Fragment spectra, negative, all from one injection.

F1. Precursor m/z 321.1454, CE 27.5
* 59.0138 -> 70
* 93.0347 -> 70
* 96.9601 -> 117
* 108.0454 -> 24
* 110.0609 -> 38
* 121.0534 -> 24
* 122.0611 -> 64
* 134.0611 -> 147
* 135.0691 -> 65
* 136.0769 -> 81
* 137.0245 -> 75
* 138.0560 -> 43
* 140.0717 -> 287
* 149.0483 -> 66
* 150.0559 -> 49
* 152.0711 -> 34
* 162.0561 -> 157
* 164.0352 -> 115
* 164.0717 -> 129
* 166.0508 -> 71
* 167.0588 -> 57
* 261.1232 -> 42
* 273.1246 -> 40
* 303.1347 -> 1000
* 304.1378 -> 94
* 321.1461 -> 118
Tentative composition C16H21N2O5-. Estimated probability 0.63.
Assigned peaks: 59.0138 C2H3O2-; 93.0347 C6H5O-; 122.0611 C7H8NO-; 134.0611 C8H8NO-; 136.0769 C8H10NO-; 137.0245 C7H5O3-; 138.0560 C7H8NO2-; 140.0717 C7H10NO2-; 150.0559 C8H8NO2-; 162.0561 C9H8NO2-; 164.0352 C8H6NO3-; 164.0717 C9H10NO2-; 166.0508 C8H8NO3-; 273.1246 C15H17N2O3-; 303.1347 C16H19N2O4-; 321.1461 C16H21N2O5- precursor

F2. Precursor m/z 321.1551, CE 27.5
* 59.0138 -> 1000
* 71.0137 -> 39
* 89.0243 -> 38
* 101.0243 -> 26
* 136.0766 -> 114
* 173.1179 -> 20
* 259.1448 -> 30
C14H25O8-; most likely C14H26O8 as [M-H]-. No structure assigned. Estimated probability 0.70.
Assigned peaks: 59.0138 C2H3O2-

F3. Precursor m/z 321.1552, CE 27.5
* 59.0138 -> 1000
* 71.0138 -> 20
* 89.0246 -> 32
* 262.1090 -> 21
C14H25O8-; most likely C14H26O8 as [M-H]-. No structure assigned. Estimated probability 0.71.
Assigned peaks: 59.0138 C2H3O2-

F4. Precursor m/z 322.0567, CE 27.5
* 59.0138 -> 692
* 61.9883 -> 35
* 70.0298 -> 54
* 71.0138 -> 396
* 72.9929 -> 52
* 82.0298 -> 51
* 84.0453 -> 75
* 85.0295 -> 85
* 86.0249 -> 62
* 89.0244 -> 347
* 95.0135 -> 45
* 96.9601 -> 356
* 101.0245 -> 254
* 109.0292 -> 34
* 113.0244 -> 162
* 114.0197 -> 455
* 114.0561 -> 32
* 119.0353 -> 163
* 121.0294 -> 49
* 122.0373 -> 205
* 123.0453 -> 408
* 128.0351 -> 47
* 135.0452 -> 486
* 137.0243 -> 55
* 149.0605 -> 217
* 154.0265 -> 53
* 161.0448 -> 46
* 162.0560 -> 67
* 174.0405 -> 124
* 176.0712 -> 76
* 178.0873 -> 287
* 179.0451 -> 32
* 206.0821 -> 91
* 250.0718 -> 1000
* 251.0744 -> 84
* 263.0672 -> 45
Tentative composition C14H12NO8-. Estimated probability 0.87.
Assigned peaks: 59.0138 C2H3O2-; 70.0298 C3H4NO-; 71.0138 C3H3O2-; 72.9929 C2HO3-; 82.0298 C4H4NO-; 84.0453 C4H6NO-; 85.0295 C4H5O2-; 86.0249 C3H4NO2-; 89.0244 C3H5O3-; 95.0135 C5H3O2-; 101.0245 C4H5O3-; 113.0244 C5H5O3-; 114.0197 C4H4NO3-; 119.0353 C4H7O4-; 121.0294 C7H5O2-; 122.0373 C7H6O2-•; 123.0453 C7H7O2-; 128.0351 C5H6NO3-; 135.0452 C8H7O2-; 137.0243 C7H5O3-; 149.0605 C9H9O2-; 162.0560 C9H8NO2-; 174.0405 C6H8NO5-; 176.0712 C10H10NO2-; 206.0821 C11H12NO3-; 250.0718 C12H12NO5-

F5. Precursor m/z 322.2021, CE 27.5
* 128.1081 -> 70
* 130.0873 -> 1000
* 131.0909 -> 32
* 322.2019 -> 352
C18H28NO4-; most likely C18H29NO4 as [M-H]-. No structure assigned. Likely class: Carboxylic acids and derivatives. Estimated probability 0.98.
Assigned peaks: 128.1081 C7H14NO-; 130.0873 C6H12NO2-; 322.2019 C18H28NO4- precursor
Structure candidates for C18H29NO4 [M-H]-, most likely first: JA-L-Ile, CCC=CCC1C(=O)CCC1CC(=O)NC(C(=O)O)C(C)CC, p=0.30; CCC=CCC1C(=O)CCC1CC(=O)NC(CC(C)C)C(=O)O, p=0.13; none of these, p=0.57

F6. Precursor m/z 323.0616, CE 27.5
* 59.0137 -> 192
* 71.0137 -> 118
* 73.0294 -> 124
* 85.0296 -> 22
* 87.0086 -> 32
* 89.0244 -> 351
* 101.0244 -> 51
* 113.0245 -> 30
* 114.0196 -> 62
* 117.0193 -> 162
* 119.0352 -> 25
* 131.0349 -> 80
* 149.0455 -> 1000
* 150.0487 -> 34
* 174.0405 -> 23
Tentative composition C11H15O11-. Estimated probability 0.81.
Assigned peaks: 59.0137 C2H3O2-; 71.0137 C3H3O2-; 73.0294 C3H5O2-; 89.0244 C3H5O3-; 101.0244 C4H5O3-; 117.0193 C4H5O4-; 131.0349 C5H7O4-; 149.0455 C5H9O5-

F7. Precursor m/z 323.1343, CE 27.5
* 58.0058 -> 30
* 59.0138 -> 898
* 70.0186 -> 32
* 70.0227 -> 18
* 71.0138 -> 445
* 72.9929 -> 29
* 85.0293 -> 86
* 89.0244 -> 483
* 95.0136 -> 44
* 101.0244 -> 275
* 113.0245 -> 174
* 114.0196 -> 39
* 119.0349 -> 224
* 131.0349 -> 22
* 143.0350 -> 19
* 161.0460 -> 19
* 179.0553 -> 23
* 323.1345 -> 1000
The ion is C13H23O9-. Estimated probability 1.00.
Assigned peaks: 59.0138 C2H3O2-; 71.0138 C3H3O2-; 85.0293 C4H5O2-; 89.0244 C3H5O3-; 95.0136 C5H3O2-; 101.0244 C4H5O3-; 113.0245 C5H5O3-; 119.0349 C4H7O4-; 323.1345 C13H23O9- precursor

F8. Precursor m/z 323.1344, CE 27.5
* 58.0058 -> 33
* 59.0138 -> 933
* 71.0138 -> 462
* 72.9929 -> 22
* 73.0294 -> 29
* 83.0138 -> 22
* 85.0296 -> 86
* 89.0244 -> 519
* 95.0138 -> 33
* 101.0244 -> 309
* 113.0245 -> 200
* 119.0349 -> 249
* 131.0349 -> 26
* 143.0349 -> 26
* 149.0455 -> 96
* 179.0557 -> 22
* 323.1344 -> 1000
The ion is C13H23O9-. Estimated probability 1.00.
Assigned peaks: 59.0138 C2H3O2-; 71.0138 C3H3O2-; 85.0296 C4H5O2-; 89.0244 C3H5O3-; 101.0244 C4H5O3-; 113.0245 C5H5O3-; 119.0349 C4H7O4-; 149.0455 C5H9O5-; 323.1344 C13H23O9- precursor

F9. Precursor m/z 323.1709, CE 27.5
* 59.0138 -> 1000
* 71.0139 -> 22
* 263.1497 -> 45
The ion is C14H27O8-. Estimated probability 1.00.
Assigned peaks: 59.0138 C2H3O2-; 263.1497 C12H23O6-

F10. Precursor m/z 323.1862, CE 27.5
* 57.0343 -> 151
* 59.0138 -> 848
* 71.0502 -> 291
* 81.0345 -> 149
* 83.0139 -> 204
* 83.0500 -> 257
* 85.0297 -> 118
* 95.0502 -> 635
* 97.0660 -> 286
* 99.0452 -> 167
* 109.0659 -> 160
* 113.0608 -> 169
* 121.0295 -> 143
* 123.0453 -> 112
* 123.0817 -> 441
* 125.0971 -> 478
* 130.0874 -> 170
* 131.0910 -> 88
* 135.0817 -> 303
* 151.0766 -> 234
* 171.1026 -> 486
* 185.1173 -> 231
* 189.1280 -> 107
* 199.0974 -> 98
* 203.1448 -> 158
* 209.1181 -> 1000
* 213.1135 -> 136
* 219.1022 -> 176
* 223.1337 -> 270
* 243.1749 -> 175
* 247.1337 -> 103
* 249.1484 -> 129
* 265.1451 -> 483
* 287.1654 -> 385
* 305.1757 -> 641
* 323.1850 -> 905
The ion is C18H27O5-. Estimated probability 1.00.
Assigned peaks: 57.0343 C3H5O-; 59.0138 C2H3O2-; 71.0502 C4H7O-; 81.0345 C5H5O-; 83.0139 C4H3O2-; 83.0500 C5H7O-; 85.0297 C4H5O2-; 95.0502 C6H7O-; 97.0660 C6H9O-; 99.0452 C5H7O2-; 109.0659 C7H9O-; 113.0608 C6H9O2-; 121.0295 C7H5O2-; 123.0453 C7H7O2-; 123.0817 C8H11O-; 125.0971 C8H13O-; 135.0817 C9H11O-; 151.0766 C9H11O2-; 171.1026 C9H15O3-; 189.1280 C13H17O-; 199.0974 C10H15O4-; 203.1448 C14H19O-; 209.1181 C12H17O3-; 213.1135 C11H17O4-; 219.1022 C13H15O3-; 223.1337 C13H19O3-; 243.1749 C17H23O-; 247.1337 C15H19O3-; 265.1451 C15H21O4-; 287.1654 C18H23O3-; 305.1757 C18H25O4-; 323.1850 C18H27O5- precursor

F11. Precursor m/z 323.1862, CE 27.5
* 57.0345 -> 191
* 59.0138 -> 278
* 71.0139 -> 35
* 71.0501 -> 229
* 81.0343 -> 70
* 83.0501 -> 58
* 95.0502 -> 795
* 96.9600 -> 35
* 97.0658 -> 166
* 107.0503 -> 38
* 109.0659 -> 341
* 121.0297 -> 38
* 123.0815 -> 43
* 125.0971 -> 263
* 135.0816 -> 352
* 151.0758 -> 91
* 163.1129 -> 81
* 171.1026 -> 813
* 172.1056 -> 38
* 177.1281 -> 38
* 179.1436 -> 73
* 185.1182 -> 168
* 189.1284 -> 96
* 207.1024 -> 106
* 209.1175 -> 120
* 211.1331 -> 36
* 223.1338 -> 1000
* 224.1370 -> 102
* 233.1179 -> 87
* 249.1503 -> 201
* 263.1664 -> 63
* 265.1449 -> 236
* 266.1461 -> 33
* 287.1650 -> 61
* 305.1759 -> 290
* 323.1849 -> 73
The ion is C18H27O5-. Estimated probability 1.00.
Assigned peaks: 57.0345 C3H5O-; 59.0138 C2H3O2-; 71.0501 C4H7O-; 81.0343 C5H5O-; 83.0501 C5H7O-; 95.0502 C6H7O-; 97.0658 C6H9O-; 109.0659 C7H9O-; 123.0815 C8H11O-; 125.0971 C8H13O-; 135.0816 C9H11O-; 151.0758 C9H11O2-; 163.1129 C11H15O-; 171.1026 C9H15O3-; 179.1436 C12H19O-; 185.1182 C10H17O3-; 189.1284 C13H17O-; 207.1024 C12H15O3-; 223.1338 C13H19O3-; 233.1179 C14H17O3-; 249.1503 C15H21O3-; 263.1664 C16H23O3-; 265.1449 C15H21O4-; 287.1650 C18H23O3-; 305.1759 C18H25O4-; 323.1849 C18H27O5- precursor

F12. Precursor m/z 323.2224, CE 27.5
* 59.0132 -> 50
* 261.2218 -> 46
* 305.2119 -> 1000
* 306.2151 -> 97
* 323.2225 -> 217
C19H31O4-; most likely C19H32O4 as [M-H]-. No structure assigned. Estimated probability 0.98.
Assigned peaks: 59.0132 C2H3O2-; 261.2218 C18H29O-; 305.2119 C19H29O3-; 323.2225 C19H31O4- precursor

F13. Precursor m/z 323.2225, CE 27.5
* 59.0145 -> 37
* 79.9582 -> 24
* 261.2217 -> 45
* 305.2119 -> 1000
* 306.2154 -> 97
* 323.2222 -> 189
C19H31O4-; most likely C19H32O4 as [M-H]-. No structure assigned. Estimated probability 0.98.
Assigned peaks: 261.2217 C18H29O-; 305.2119 C19H29O3-; 323.2222 C19H31O4- precursor

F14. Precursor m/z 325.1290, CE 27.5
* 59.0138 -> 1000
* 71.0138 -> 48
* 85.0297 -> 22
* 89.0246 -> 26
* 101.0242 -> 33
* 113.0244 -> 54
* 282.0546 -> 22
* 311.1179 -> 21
C16H21O7-; most likely C16H22O7 as [M-H]-. No structure assigned. Estimated probability 0.96.
Assigned peaks: 59.0138 C2H3O2-; 71.0138 C3H3O2-; 113.0244 C5H5O3-

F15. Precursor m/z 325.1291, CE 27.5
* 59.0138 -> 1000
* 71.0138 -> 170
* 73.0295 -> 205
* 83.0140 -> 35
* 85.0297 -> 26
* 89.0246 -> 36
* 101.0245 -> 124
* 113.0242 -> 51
C16H21O7-; most likely C16H22O7 as [M-H]-. No structure assigned. Estimated probability 0.97.
Assigned peaks: 59.0138 C2H3O2-; 71.0138 C3H3O2-; 73.0295 C3H5O2-; 101.0245 C4H5O3-; 113.0242 C5H5O3-

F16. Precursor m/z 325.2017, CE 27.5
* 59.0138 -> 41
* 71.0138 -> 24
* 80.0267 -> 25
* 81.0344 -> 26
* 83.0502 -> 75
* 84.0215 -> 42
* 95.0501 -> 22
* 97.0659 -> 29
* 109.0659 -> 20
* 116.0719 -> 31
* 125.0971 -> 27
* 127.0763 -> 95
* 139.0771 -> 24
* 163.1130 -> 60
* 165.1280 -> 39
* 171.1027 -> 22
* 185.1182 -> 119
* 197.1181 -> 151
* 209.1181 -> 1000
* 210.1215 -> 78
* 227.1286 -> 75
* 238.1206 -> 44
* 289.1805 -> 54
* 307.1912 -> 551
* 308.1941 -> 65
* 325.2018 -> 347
C18H29O5-; most likely C18H30O5 as [M-H]-. No structure assigned. Estimated probability 0.99.
Assigned peaks: 59.0138 C2H3O2-; 83.0502 C5H7O-; 127.0763 C7H11O2-; 163.1130 C11H15O-; 185.1182 C10H17O3-; 197.1181 C11H17O3-; 209.1181 C12H17O3-; 227.1286 C12H19O4-; 289.1805 C18H25O3-; 307.1912 C18H27O4-; 325.2018 C18H29O5- precursor

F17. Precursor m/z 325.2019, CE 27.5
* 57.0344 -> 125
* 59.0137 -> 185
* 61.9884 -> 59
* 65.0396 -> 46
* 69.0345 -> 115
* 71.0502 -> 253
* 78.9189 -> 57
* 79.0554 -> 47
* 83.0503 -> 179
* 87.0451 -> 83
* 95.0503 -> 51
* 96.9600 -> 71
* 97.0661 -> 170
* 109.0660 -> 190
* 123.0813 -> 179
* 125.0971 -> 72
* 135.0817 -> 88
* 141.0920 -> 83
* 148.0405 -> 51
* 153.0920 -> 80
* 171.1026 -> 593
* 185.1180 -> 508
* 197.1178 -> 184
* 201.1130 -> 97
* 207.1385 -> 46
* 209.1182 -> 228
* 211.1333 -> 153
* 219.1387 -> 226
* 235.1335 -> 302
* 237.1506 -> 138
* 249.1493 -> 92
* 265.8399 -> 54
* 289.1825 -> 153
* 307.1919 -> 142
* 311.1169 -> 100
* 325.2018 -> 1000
C18H29O5-; most likely C18H30O5 as [M-H]-. No structure assigned. Estimated probability 0.97.
Assigned peaks: 57.0344 C3H5O-; 59.0137 C2H3O2-; 65.0396 C5H5-; 69.0345 C4H5O-; 71.0502 C4H7O-; 79.0554 C6H7-; 83.0503 C5H7O-; 87.0451 C4H7O2-; 95.0503 C6H7O-; 97.0661 C6H9O-; 109.0660 C7H9O-; 123.0813 C8H11O-; 125.0971 C8H13O-; 135.0817 C9H11O-; 141.0920 C8H13O2-; 153.0920 C9H13O2-; 171.1026 C9H15O3-; 185.1180 C10H17O3-; 197.1178 C11H17O3-; 201.1130 C10H17O4-; 207.1385 C13H19O2-; 209.1182 C12H17O3-; 211.1333 C12H19O3-; 219.1387 C14H19O2-; 235.1335 C14H19O3-; 237.1506 C14H21O3-; 249.1493 C15H21O3-; 289.1825 C18H25O3-; 307.1919 C18H27O4-; 325.2018 C18H29O5- precursor

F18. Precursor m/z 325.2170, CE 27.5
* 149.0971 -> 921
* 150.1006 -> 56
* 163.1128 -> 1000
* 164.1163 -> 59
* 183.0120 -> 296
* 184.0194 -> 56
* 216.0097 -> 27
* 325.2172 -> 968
C22H29O2-; most likely C22H30O2 as [M-H]-. No structure assigned. Estimated probability 1.00.
Assigned peaks: 149.0971 C10H13O-; 163.1128 C11H15O-; 325.2172 C22H29O2- precursor
Structure candidates for C22H30O2 [M-H]-, most likely first: Cc1cc(Cc2cc(C)cc(C(C)(C)C)c2O)c(O)c(C(C)C)c1, p=0.19; Cc1cc(Cc2cccc(C(C)(C)C)c2O)c(O)c(C(C)(C)C)c1, p=0.05; Cc1cc(Cc2cc(C(C)(C)C)ccc2O)c(O)c(C(C)(C)C)c1, p=0.04; Cc1cc(O)c(C(C)C)cc1Cc1cc(C(C)(C)C)c(O)cc1C, p=0.03; Cc1cc(C(C)(C)C)cc(Cc2cc(C(C)(C)C)ccc2O)c1O (in silico), p=0.03; none of these, p=0.66

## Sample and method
Species named by the depositors: Erythrina variegata
Acquired on: Q Exactive
Project: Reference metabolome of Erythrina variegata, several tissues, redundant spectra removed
